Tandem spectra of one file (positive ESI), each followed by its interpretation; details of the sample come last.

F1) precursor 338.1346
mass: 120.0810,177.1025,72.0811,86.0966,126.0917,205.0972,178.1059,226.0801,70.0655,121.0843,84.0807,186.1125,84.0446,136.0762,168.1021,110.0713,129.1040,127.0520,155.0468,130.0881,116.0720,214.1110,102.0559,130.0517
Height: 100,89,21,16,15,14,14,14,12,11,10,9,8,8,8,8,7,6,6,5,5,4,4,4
ann: C8H10N+,C10H13N2O+,C4H10N+,C5H12N+,C7H12NO+,C11H13N2O2+,-,-,C4H8N+,-,C5H10N+,C9H16NO3+,C4H6NO+,C8H10NO+,C9H14NO2+,C5H8N3+,-,-,-,-,-,-,C4H8NO2+,-
Call: Ion C15H20N3O6+, likely [M+H]+ of C15H19N3O6; structure open. Confidence 0.96. RT 0.9 min.
Chance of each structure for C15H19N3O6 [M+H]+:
Gly-Phe-Asp, NCC(=O)NC(Cc1ccccc1)C(=O)NC(CC(=O)O)C(=O)O: 0.49
other: 0.51

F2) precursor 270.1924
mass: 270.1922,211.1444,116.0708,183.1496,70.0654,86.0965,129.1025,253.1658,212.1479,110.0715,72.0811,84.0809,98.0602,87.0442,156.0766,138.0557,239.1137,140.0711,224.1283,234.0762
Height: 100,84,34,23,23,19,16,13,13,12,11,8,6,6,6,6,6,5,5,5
ann: C12H24N5O2+ (precursor),C11H19N2O2+ (loss of CH5N3),C5H10NO2+,C10H19N2O+ (loss of C2H5N3O),C4H8N+,C5H12N+,C6H13N2O+,C12H21N4O2+ (loss of NH3),-,C5H8N3+,C4H10N+,C5H10N+,C5H8NO+,C4H7O2+,C6H10N3O2+,C7H8NO2+,-,C7H10NO2+,-,-
Call: Ion C12H24N5O2+, likely [M+H]+ of C12H23N5O2; structure open. Confidence 0.90. RT 1.0 min.
Chance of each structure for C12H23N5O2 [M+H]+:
cyclo(L-Leu-Arg), CC(C)CC1NC(=O)C(CCCNC(=N)N)NC1=O: 0.36
CCC(C)C1NC(=O)C(CCCNC(=N)N)NC1=O (in silico): 0.08
other: 0.56

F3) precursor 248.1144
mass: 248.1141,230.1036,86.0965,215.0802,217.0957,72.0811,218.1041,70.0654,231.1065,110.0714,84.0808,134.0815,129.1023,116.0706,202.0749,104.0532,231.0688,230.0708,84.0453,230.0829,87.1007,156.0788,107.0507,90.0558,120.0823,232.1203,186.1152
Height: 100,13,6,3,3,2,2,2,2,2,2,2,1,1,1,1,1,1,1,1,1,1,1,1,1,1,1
ann: C11H14N5O2+ (precursor),C11H12N5O+ (loss of H2O),-,C10H9N5O+•,C10H11N5O+•,C4H10N+,C10H12N5O+ (loss of CH2O),C4H8N+,-,C5H8N3+,C5H10N+,-,-,C5H10NO2+,-,-,-,-,C4H6NO+,-,-,-,-,C3H8NO2+,-,-,-
Call: Ion C11H14N5O2+, likely [M+H]+ of C11H13N5O2; structure open. Confidence 0.72. RT 1.0 min.

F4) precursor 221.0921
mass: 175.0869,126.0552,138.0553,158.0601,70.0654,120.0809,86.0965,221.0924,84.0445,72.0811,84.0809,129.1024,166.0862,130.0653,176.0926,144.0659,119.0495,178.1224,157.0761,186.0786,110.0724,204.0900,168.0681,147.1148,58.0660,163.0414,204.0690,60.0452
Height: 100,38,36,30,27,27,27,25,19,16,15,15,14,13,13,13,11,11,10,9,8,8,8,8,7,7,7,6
ann: C10H11N2O+ (loss of CH2O2),C6H8NO2+ (loss of C5H5NO),C7H8NO2+ (loss of C4H5NO),C10H8NO+ (loss of CH5NO2),C4H8N+,C8H10N+,-,C11H13N2O3+ (precursor),C4H6NO+,-,C5H10N+,-,C9H12NO2+ (loss of C2HNO),C9H8N+ (loss of C2H5NO3),-,C6H10NO3+ (loss of C5H3N),C8H7O+,-,C10H9N2+ (loss of CH2O2 + H2O),-,-,-,-,-,C3H8N+,-,-,C2H6NO+
Call: The ion is C11H13N2O3+. Confidence 0.98. RT 1.2 min.

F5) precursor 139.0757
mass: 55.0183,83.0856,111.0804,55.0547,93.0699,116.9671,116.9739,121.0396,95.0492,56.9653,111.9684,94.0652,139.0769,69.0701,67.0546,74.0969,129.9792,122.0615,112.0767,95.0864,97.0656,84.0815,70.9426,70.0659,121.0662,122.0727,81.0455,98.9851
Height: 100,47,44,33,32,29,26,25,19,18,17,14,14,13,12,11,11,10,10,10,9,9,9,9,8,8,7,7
ann: C3H3O+ (loss of C5H8O),C6H11+ (loss of C2O2),C7H11O+ (loss of CO),C4H7+ (loss of C4H4O2),C7H9+ (loss of CH2O2),-,-,-,C6H7O+ (loss of C2H4O),-,-,-,C8H11O2+ (precursor),C5H9+ (loss of C3H2O2),C5H7+ (loss of C3H4O2),-,-,-,-,C7H11+ (loss of CO2),C6H9O+ (loss of C2H2O),-,-,-,-,-,-,-
Call: The ion is C8H11O2+. Confidence 0.96. RT 1.7 min.

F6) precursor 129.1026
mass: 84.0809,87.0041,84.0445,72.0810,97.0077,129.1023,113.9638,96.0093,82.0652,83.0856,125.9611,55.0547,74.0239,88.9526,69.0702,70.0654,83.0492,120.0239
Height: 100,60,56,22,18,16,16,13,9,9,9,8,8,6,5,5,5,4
ann: C5H10N+ (loss of CH3NO),-,C4H6NO+ (loss of C2H7N),C4H10N+ (loss of C2H3NO),-,C6H13N2O+ (precursor),-,-,C5H8N+ (loss of CH5NO),-,-,C4H7+ (loss of C2H6N2O),-,-,C5H9+ (loss of CH4N2O),C4H8N+ (loss of C2H5NO),C5H7O+ (loss of CH6N2),-
Call: The ion is C6H13N2O+. Possibly formed in the source. Confidence 0.97. RT 1.9 min.

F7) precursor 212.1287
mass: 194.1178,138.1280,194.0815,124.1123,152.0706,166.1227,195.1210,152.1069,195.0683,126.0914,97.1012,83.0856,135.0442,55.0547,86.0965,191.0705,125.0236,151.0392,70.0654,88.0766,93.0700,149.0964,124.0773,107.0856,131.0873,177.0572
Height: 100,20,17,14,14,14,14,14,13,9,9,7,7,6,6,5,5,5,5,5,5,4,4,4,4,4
ann: C11H16NO2+ (loss of H2O),C9H16N+ (loss of C2H2O3),-,C8H14N+ (loss of C3H4O3),C8H10NO2+ (loss of C3H8O),C10H16NO+ (loss of CH2O2),-,C9H14NO+ (loss of C2H4O2),-,C7H12NO+ (loss of C4H6O2),C7H13+,C6H11+,C8H7O2+ (loss of C3H11NO),C4H7+,C5H12N+,-,C6H5O3+ (loss of C5H13N),-,C4H8N+,C4H10NO+,C7H9+,C10H13O+ (loss of CH5NO2),-,C8H11+,-,-
Call: Ion C11H18NO3+, likely [M+H]+ of C11H17NO3; structure open. Confidence 0.81. RT 2.6 min.

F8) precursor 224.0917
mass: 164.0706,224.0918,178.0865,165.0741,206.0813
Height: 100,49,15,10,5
ann: C9H10NO2+ (loss of C2H4O2),C11H14NO4+ (precursor),C10H12NO2+ (loss of CH2O2),-,C11H12NO3+ (loss of H2O)
Call: The ion is C11H14NO4+. Confidence 1.00. RT 3.1 min.

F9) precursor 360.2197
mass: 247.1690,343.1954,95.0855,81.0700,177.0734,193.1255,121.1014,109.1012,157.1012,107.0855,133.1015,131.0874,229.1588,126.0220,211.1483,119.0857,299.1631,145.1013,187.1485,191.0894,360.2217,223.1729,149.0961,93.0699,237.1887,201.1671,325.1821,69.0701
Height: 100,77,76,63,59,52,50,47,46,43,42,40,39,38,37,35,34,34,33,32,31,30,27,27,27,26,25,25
ann: C16H23O2+,C18H31O4S+ (loss of NH3),C7H11+,C6H9+,C11H13S+,C9H21O2S+,C9H13+,C8H13+,C12H13+,C8H11+,C10H13+,-,C16H21O+,C2H8NO3S+,C16H19+,C9H11+,-,C11H13+,C14H19+,C12H15S+,C18H34NO4S+ (precursor),-,C10H13O+,C7H9+,-,C12H25S+,C18H29O3S+ (loss of H2O + NH3),C5H9+
Call: Tentative composition C18H34NO4S+. Confidence 0.76. RT 3.8 min.

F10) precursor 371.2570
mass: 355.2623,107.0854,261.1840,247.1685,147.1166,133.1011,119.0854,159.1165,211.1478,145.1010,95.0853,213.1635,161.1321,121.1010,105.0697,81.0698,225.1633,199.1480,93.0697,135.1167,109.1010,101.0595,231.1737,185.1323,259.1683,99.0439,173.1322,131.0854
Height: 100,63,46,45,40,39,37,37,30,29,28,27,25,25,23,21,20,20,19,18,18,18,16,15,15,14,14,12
ann: -,C8H11+,C17H25O2+,C16H23O2+,C11H15+,C10H13+,C9H11+,C12H15+,C16H19+,C11H13+,C7H11+,C16H21+,C12H17+,C9H13+,C8H9+,-,C17H21+,C15H19+,C7H9+,C10H15+,-,-,-,C14H17+,C17H23O2+,-,C13H17+,C10H11+
Call: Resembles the [M+H-2H2O]+ spectrum of 1,3,12-Trihydroxycholan-24-oic acid (CC(CCC(=O)O)C1CCC2C3CCC4CC(O)CC(O)C4(C)C3CC(O)C12C, m/z 373.2737); the precursor differs by -H2. That gives C24H35O3+. The scaffold is a hypothesis. RT 3.8 min.

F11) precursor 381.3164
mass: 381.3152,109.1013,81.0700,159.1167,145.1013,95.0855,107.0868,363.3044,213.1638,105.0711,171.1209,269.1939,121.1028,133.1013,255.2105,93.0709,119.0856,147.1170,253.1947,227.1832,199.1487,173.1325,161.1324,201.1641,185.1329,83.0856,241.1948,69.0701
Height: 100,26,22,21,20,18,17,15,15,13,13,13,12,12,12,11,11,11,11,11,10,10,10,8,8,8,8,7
ann: C27H41O+ (precursor),C8H13+,C6H9+,C12H15+,C11H13+,C7H11+,-,C27H39+ (loss of H2O),C16H21+,-,-,-,-,C10H13+,C19H27+,C7H9+,C9H11+,C11H15+,C19H25+,-,C15H19+,C13H17+,C12H17+,C15H21+,C14H17+,C6H11+,C18H25+,C5H9+
Call: The ion is C27H41O+. Confidence 1.00. RT 3.9 min.
Chance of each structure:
Secalciferol, C=C1CCC(O)CC1=CC=C1CCCC2(C)C1CCC2C(C)CCC(O)C(C)(C)O as [M+H-2H2O]+: 0.07
C=C(C)C=CC=C(C)C1=CCC2C3CCC4CC(O)CCC4(C)C3CCC12C as [M+H]+: 0.06
other: 0.87

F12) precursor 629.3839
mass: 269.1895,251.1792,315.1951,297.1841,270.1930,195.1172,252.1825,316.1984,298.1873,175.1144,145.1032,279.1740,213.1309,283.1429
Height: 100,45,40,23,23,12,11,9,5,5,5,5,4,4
ann: C19H25O+,C19H23+,C20H27O3+,C20H25O2+,-,C15H15+,-,-,-,-,-,C20H23O+,-,-
Call: The ion is C40H53O6+. Confidence 0.95. RT 4.1 min.

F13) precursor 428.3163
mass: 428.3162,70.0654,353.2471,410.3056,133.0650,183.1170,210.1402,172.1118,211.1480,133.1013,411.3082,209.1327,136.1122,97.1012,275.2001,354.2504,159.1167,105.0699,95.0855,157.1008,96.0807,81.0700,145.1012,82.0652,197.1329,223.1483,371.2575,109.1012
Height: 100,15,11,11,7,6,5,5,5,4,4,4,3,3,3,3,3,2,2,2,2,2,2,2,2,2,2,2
ann: C27H42NO3+ (precursor),C4H8N+,C24H33O2+ (loss of C3H9NO),C27H40NO2+ (loss of H2O),C9H9O+,C14H15+,C16H18+•,C12H14N+,C16H19+,C10H13+,-,C16H17+,C9H14N+,C7H13+,C18H27O2+,-,C12H15+,C8H9+,C7H11+,C12H13+,C6H10N+,C6H9+,C11H13+,C5H8N+,C15H17+,C17H19+,C24H35O3+ (loss of C3H7N),C8H13+
Call: Formula only (level 4): ion C27H42NO3+; adduct uncertain. RT 4.1 min.

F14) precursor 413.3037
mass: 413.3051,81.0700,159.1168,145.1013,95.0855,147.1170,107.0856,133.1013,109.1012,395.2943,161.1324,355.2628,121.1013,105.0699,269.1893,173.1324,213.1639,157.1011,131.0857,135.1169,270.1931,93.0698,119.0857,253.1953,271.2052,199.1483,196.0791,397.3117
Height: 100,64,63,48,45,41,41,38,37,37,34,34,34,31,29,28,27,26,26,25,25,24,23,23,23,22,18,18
ann: C27H41O3+ (precursor),C6H9+,C12H15+,C11H13+,C7H11+,C11H15+,C8H11+,C10H13+,C8H13+,C27H39O2+ (loss of H2O),C12H17+,-,C9H13+,C8H9+,C19H25O+,C13H17+,C16H21+,C12H13+,C10H11+,C10H15+,-,C7H9+,C9H11+,C19H25+,C19H27O+,C15H19+,-,-
Call: Level 3: related to the [M+H-H2O]+ ion of diosgenin, CC1CCC2(OC1)OC1CC3C4CC=C5CC(O)CCC5(C)C4CCC3(C)C1C2C, with +O (+15.9949 Da). That gives C27H41O3+. The link is tentative. RT 4.1 min.

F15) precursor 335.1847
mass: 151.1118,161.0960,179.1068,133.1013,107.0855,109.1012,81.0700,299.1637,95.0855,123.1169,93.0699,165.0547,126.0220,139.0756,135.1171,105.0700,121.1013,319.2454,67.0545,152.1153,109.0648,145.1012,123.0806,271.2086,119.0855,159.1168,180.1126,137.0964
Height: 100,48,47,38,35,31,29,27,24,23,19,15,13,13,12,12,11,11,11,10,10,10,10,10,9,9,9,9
ann: C10H15O+,C11H13O+,C11H15O2+,C10H13+,C8H11+,C8H13+,C6H9+,C19H23O3+ (loss of 2 H2O),C7H11+,C9H15+,C7H9+,C9H9O3+,-,C8H11O2+,C10H15+,C8H9+,C9H13+,-,C5H7+,-,C7H9O+,C11H13+,C8H11O+,-,C9H11+,C12H15+,-,C9H13O+
Call: The ion is C19H27O5+. Confidence 0.99. RT 4.2 min.

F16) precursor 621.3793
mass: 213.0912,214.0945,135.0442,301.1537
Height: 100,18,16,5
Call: No confident match or formula. RT 4.2 min.

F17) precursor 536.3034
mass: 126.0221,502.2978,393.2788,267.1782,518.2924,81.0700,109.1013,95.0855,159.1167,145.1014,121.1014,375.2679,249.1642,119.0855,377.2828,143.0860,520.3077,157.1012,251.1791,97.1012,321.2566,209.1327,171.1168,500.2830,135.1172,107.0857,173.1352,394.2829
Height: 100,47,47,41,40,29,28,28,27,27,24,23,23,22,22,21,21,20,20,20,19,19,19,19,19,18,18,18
ann: C2H8NO3S+,-,C27H37O2+,C16H27OS+,C29H44NO5S+ (loss of H2O),C6H9+,C8H13+,C7H11+,C12H15+,C11H13+,C9H13+,C27H35O+,C19H21+,C9H11+,C27H37O+,C11H11+,-,C12H13+,C19H23+,C7H13+,C24H33+,C16H17+,C13H15+,C29H42NO4S+ (loss of 2 H2O),C10H15+,C8H11+,C10H21S+,-
Call: Level 4: C29H46NO6S+. RT 4.3 min.

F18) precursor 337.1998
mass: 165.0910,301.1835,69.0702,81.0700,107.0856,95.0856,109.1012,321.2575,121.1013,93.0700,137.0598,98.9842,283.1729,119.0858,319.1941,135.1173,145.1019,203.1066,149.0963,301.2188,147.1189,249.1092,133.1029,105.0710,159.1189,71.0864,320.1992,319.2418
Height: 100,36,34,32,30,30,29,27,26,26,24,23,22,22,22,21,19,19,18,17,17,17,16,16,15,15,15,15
ann: C10H13O2+,-,C5H9+,C6H9+,C8H11+,C7H11+,C8H13+,-,C9H13+,C7H9+,C8H9O2+,-,-,C9H11+,-,C10H15+,C11H13+,C13H15O2+,C10H13O+,-,-,-,-,-,-,C5H11+,C19H28O4+•,-
Call: The ion is C19H29O5+. Confidence 0.99. RT 4.4 min.

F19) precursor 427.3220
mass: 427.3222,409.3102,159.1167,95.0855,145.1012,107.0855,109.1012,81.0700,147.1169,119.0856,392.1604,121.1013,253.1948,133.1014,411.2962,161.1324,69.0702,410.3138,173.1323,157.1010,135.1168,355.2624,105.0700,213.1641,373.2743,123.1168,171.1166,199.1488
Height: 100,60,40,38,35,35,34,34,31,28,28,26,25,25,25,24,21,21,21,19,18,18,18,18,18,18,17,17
ann: C28H43O3+ (precursor),C28H41O2+ (loss of H2O),C12H15+,C7H11+,C11H13+,C8H11+,C8H13+,C6H9+,C11H15+,C9H11+,-,C9H13+,C19H25+,C10H13+,-,C12H17+,C5H9+,-,C13H17+,C12H13+,C10H15+,C24H35O2+ (loss of C4H8O),C8H9+,C16H21+,C24H37O3+ (loss of C4H6),C9H15+,C13H15+,C15H19+
Call: The ion is C28H43O3+. Confidence 1.00. RT 4.6 min.

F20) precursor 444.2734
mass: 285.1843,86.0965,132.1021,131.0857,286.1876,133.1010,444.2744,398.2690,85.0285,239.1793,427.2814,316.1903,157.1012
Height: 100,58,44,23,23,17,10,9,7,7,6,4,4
ann: C19H25O2+,C5H12N+,C6H14NO2+,C10H11+,-,C10H13+,C26H38NO5+ (precursor),C25H36NO3+ (loss of CH2O2),C4H5O2+,C18H23+,-,C19H26NO3+,C12H13+
Call: Ion C26H38NO5+, likely [M+H]+ of C26H37NO5; structure open. Class: Prenol lipids. Confidence 0.86. RT 4.8 min.
Chance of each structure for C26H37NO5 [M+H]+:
CCC(C)C(NC(=O)C(C)c1ccc2c(c1)CCC1C(C)(C(=O)O)CCCC21C)C(=O)O (in silico): 0.10
other: 0.90

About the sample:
Species: Mus musculus
MS platform: Q-Exactive
Preparation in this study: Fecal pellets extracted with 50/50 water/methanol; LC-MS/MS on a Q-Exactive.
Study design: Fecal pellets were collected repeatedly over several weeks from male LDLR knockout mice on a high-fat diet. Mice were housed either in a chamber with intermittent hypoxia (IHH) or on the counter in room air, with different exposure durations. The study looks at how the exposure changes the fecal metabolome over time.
This injection: treatment: room air control; latitude and longitude as deposited: 32.84 N, 117.26 W; genotype: LDLR knockout; dose: 6 weeks; setting: On counter; extract: 50/50 water/methanol; material: feces; cage: 7; medium: high-fat diet; time: collection 2
Project: Mouse Fecal Metabolites
